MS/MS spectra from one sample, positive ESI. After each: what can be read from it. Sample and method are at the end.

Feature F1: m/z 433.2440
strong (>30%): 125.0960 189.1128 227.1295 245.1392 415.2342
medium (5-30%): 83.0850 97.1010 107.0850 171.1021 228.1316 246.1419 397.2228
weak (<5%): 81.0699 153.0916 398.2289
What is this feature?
Tentative composition C21H37O9+. Observed at 3.6 min.
Peak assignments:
- 415.2342: C21H35O8+ (loss of H2O)
- 397.2228: C21H33O7+ (loss of 2 H2O)
- 245.1392: C12H21O5+
- 189.1128: C9H17O4+
- 171.1021: C9H15O3+
- 153.0916: C9H13O2+
- 125.0960: C8H13O+
- 107.0850: C8H11+
- 97.1010: C7H13+
- 83.0850: C6H11+
- 81.0699: C6H9+

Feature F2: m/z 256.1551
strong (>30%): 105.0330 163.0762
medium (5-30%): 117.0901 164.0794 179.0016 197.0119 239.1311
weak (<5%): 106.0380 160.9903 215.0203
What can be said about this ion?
Ion C13H22NO4+, likely [M+NH4]+ of C13H18O4; structure open. Class: Benzene and substituted derivatives. Estimated probability 0.99. Observed at 3.6 min.
Candidates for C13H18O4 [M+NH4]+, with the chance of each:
- 1-(2-hydroxypropoxy)propan-2-yl benzoate, CC(O)COCC(C)OC(=O)c1ccccc1: 28%
- 1-(1-hydroxypropan-2-yloxy)propan-2-yl benzoate, CC(CO)OCC(C)OC(=O)c1ccccc1: 9%
- 2-(2-hydroxypropoxy)propyl benzoate, CC(O)COC(C)COC(=O)c1ccccc1: 7%
- 2-(1-hydroxypropan-2-yloxy)propyl benzoate, CC(CO)OC(C)COC(=O)c1ccccc1: 3%
- not listed: 53%
Peak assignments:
- 163.0762: C10H11O2+ (loss of C3H11NO2)
- 117.0901: C6H13O2+
- 105.0330: C7H5O+

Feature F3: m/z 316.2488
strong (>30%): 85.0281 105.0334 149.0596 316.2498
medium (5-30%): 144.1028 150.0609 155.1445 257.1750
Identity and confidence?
[M+H]+ of CAR 10:0, C17H33NO4 (rule-based lipid annotation). Observed at 3.6 min.
Peak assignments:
- 316.2498: C17H34NO4+ precursor
- 257.1750: C14H25O4+ (loss of C3H9N)
- 149.0596: C9H9O2+
- 144.1028: C7H14NO2+
- 105.0334: C7H5O+
- 85.0281: C4H5O2+

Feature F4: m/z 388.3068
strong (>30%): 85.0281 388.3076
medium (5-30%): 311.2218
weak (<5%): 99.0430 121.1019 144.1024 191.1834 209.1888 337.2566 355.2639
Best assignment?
Fragments are those of a acylcarnitine. Mass fits CAR 14:0;O, C21H41NO5, as [M+H]+. Observed at 3.7 min.
Peak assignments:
- 388.3076: C21H42NO5+ precursor
- 311.2218: C18H31O4+ (loss of C3H11NO)
- 144.1024: C7H14NO2+
- 121.1019: C9H13+
- 85.0281: C4H5O2+

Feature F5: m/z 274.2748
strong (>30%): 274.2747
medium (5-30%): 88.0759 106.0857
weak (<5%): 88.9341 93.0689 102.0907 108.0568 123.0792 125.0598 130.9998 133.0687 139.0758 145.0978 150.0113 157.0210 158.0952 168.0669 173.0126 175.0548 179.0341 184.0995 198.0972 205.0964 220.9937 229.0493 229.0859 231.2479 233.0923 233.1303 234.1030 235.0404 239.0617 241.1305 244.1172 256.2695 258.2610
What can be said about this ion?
Ion formula C16H36NO2+; adduct and structure open. Estimated probability 0.99. Observed at 3.9 min.
Candidates, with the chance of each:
- Palmitic acid, CCCCCCCCCCCCCCCC(=O)O as [M+NH4]+: 30%
- Lauryldiethanolamine, CCCCCCCCCCCCN(CCO)CCO as [M+H]+: 6%
- Methyl pentadecanoate, CCCCCCCCCCCCCCC(=O)OC as [M+NH4]+: 4%
- not listed: 60%
Peak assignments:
- 274.2747: C16H36NO2+ precursor
- 106.0857: C4H12NO2+
- 102.0907: C5H12NO+
- 88.0759: C4H10NO+

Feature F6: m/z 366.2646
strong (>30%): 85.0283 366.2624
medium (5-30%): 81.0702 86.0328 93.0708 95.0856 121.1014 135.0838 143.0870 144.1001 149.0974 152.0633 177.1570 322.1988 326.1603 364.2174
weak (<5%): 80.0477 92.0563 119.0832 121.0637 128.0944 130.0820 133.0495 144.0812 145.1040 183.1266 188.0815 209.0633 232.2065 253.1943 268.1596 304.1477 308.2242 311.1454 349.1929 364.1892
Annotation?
Ion formula C21H36NO4+; adduct and structure open. Estimated probability 0.92. Observed at 3.9 min.
Peak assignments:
- 366.2624: C21H36NO4+ precursor
- 253.1943: C19H25+
- 232.2065: C16H26N+
- 144.0812: C10H10N+
- 133.0495: C5H9O4+
- 121.1014: C9H13+
- 95.0856: C7H11+
- 93.0708: C7H9+
- 85.0283: C4H5O2+
- 81.0702: C6H9+

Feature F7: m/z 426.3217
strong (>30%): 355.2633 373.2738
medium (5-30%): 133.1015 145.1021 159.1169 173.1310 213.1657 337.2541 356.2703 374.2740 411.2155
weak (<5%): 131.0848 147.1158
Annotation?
cholic acid, C24H40O5, [M+NH4]+, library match (level 2). SMILES CC(CCC(=O)O)C1CCC2C3C(O)CC4CC(O)CCC4(C)C3CC(O)C12C. Class: Steroids and steroid derivatives. Observed at 3.9 min.
Peak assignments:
- 373.2738: C24H37O3+ (loss of 2 H2O + NH3)
- 356.2703: C24H36O2+•
- 355.2633: C24H35O2+ (loss of H9NO3)
- 159.1169: C12H15+
- 145.1021: C11H13+
- 133.1015: C10H13+
- 131.0848: C10H11+

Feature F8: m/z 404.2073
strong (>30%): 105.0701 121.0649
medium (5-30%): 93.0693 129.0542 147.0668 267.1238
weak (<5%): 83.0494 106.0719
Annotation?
Ion C22H30NO6+, likely [M+NH4]+ of C22H26O6; structure open. Estimated probability 0.95. Observed at 4.0 min.
Candidates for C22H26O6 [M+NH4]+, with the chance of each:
- Cc1ccc(C2OC3COC(c4ccc(C)cc4)OC3C(C(O)CO)O2)cc1: 47%
- Cc1ccc(C2OCC(C(O)C(O)C3COC(c4ccc(C)cc4)O3)O2)cc1: 9%
- Cc1ccccc1C1OC2COC(c3ccccc3C)OC2C(C(O)CO)O1: 4%
- Cc1ccc(C2OCC(C3OC(c4ccc(C)cc4)OC3C(O)CO)O2)cc1: 3%
- not listed: 37%
Peak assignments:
- 267.1238: C14H19O5+
- 129.0542: C6H9O3+
- 121.0649: C8H9O+
- 105.0701: C8H9+
- 93.0693: C7H9+
- 83.0494: C5H7O+

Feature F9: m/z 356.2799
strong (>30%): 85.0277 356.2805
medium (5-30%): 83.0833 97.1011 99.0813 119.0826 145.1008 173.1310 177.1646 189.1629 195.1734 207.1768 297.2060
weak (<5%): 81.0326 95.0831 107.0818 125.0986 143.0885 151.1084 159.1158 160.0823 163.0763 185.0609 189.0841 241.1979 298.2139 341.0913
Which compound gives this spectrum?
Ion formula C20H38NO4+; adduct and structure open. Class: Fatty Acyls. Estimated probability 0.91. Observed at 4.1 min.
Peak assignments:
- 356.2805: C20H38NO4+ precursor
- 297.2060: C17H29O4+ (loss of C3H9N)
- 189.1629: C14H21+
- 177.1646: C13H21+
- 163.0763: C10H11O2+
- 145.1008: C11H13+
- 99.0813: C6H11O+
- 97.1011: C7H13+
- 85.0277: C4H5O2+
- 81.0326: C5H5O+

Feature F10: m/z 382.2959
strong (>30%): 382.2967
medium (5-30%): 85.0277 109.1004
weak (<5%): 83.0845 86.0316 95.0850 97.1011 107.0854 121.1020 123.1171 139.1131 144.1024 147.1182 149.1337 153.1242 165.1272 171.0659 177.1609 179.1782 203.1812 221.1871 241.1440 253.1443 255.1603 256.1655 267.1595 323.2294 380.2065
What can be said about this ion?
Ion formula C22H40NO4+; adduct and structure open. Estimated probability 1.00. Observed at 4.2 min.
Peak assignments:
- 382.2967: C22H40NO4+ precursor
- 267.1595: C15H23O4+
- 253.1443: C14H21O4+
- 241.1440: C13H21O4+
- 171.0659: C8H11O4+
- 165.1272: C11H17O+
- 144.1024: C7H14NO2+
- 123.1171: C9H15+
- 121.1020: C9H13+
- 109.1004: C8H13+
- 107.0854: C8H11+
- 97.1011: C7H13+
- 95.0850: C7H11+
- 85.0277: C4H5O2+

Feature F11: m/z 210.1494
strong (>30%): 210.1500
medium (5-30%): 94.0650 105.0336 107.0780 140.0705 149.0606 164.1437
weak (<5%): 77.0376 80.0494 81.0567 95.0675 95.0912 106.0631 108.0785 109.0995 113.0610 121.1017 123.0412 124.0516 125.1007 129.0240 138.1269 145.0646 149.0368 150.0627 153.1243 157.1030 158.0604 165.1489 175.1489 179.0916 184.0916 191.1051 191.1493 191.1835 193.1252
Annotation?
Ion formula C12H20NO2+; adduct and structure open. Estimated probability 1.00. Observed at 4.4 min.
Peak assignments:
- 210.1500: C12H20NO2+ precursor
- 164.1437: C11H18N+ (loss of CH2O2)
- 140.0705: C7H10NO2+ (loss of C5H10)
- 138.1269: C9H16N+ (loss of C3H4O2)
- 121.1017: C9H13+ (loss of C3H7NO2)
- 105.0336: C7H5O+
- 94.0650: C6H8N+
- 80.0494: C5H6N+

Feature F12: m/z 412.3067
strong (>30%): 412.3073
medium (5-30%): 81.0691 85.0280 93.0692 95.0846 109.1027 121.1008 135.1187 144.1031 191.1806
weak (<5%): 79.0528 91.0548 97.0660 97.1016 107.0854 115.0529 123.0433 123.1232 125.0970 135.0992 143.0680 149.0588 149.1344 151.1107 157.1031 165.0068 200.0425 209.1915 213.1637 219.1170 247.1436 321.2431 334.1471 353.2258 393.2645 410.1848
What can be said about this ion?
Lipid: CAR 16:2;O (C23H41NO5, [M+H]+). The places of the oxygens and of any double bond are not determined. Observed at 4.4 min.
Peak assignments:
- 412.3073: C23H42NO5+ precursor
- 321.2431: C20H33O3+ (loss of C3H9NO2)
- 219.1170: C17H15+
- 213.1637: C16H21+
- 125.0970: C8H13O+
- 123.0433: C7H7O2+
- 121.1008: C9H13+
- 107.0854: C8H11+
- 97.1016: C7H13+
- 93.0692: C7H9+
- 91.0548: C7H7+
- 85.0280: C4H5O2+
- 81.0691: C6H9+

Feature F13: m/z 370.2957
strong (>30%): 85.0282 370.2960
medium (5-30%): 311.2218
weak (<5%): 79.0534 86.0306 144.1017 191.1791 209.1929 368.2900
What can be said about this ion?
[M+H]+ of CAR 14:1, C21H39NO4 (rule-based lipid annotation). Double-bond position and branching are not determined. Observed at 4.4 min.
Peak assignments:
- 370.2960: C21H40NO4+ precursor
- 311.2218: C18H31O4+ (loss of C3H9N)
- 191.1791: C14H23+
- 144.1017: C7H14NO2+
- 85.0282: C4H5O2+
- 79.0534: C6H7+

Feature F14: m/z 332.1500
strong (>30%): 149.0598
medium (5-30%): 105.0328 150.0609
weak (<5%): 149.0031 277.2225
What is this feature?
Ion formula C18H22NO5+; adduct and structure open. Estimated probability 0.98. Observed at 4.5 min.
Peak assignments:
- 149.0598: C9H9O2+
- 105.0328: C7H5O+

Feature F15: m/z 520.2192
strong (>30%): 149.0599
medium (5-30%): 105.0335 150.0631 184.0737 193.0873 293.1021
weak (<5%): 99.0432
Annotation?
Ion C26H34NO10+, likely [M+NH4]+ of C26H30O10; structure open. Class: Benzene and substituted derivatives. Estimated probability 0.95. Observed at 4.8 min.
Candidates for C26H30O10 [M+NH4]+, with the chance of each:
- O=C(CCC(=O)OCCOCCOC(=O)c1ccccc1)OCCOCCOC(=O)c1ccccc1 (in silico): 23%
- not listed: 77%
Peak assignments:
- 293.1021: C15H17O6+
- 184.0737: C9H12O4+•
- 149.0599: C9H9O2+
- 105.0335: C7H5O+
- 99.0432: C5H7O2+

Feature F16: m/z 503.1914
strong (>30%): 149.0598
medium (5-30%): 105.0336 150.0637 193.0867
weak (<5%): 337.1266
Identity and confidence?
Ion C26H31O10+, likely [M+H]+ of C26H30O10; structure open. Class: Benzene and substituted derivatives. Estimated probability 0.98. Observed at 4.9 min.
Candidates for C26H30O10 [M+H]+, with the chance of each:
- O=C(CCC(=O)OCCOCCOC(=O)c1ccccc1)OCCOCCOC(=O)c1ccccc1 (in silico): 22%
- not listed: 78%
Peak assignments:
- 193.0867: C11H13O3+
- 149.0598: C9H9O2+
- 105.0336: C7H5O+

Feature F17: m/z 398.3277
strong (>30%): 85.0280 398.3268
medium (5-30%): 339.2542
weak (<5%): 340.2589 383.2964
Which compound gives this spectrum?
acylcarnitine; CAR 16:1; C23H43NO4; [M+H]+. Observed at 4.9 min.
Peak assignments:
- 339.2542: C20H35O4+ (loss of C3H9N)
- 85.0280: C4H5O2+

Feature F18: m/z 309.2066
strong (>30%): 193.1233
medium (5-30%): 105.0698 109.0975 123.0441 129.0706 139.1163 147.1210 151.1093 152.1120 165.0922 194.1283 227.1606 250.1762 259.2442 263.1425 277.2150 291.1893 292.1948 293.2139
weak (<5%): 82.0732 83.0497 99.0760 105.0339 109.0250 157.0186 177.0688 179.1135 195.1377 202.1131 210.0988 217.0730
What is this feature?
Ion formula C18H29O4+; adduct and structure open. Estimated probability 0.95. Observed at 5.1 min.
Peak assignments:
- 195.1377: C12H19O2+
- 193.1233: C12H17O2+
- 129.0706: C10H9+
- 123.0441: C7H7O2+
- 105.0698: C8H9+
- 105.0339: C7H5O+
- 83.0497: C5H7O+

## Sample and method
Organism: Homo sapiens
MS platform: maXis
This injection: treatment: antibiotic use: <1 month; material: stool; cesarean delivery: No; clinical group: rotavirus vaccine responder; extract: 90% ethanol
Data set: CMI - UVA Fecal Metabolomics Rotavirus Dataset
Keywords: CMI, GNPS, Fecal, Metabolomics
Accession: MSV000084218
